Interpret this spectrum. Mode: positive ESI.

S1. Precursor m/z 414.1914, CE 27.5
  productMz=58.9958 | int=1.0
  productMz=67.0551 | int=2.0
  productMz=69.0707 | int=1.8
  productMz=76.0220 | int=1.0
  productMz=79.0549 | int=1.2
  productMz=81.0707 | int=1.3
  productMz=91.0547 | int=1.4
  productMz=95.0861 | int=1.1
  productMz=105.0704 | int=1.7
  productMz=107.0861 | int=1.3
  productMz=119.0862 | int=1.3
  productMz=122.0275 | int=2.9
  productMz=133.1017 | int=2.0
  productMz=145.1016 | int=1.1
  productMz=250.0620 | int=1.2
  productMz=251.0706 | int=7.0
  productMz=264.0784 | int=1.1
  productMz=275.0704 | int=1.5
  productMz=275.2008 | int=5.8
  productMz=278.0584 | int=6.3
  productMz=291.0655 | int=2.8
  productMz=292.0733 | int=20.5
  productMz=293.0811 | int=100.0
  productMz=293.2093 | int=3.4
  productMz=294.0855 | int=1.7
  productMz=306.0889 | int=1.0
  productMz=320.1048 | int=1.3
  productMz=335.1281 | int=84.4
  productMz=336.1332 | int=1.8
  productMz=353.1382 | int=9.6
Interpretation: No confident match or formula.

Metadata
Source given for the study: Pleuropterus multiflorus
Acquired on: Q Exactive
Study: Reference metabolome of Pleuropterus multiflorus, several tissues, redundant spectra removed
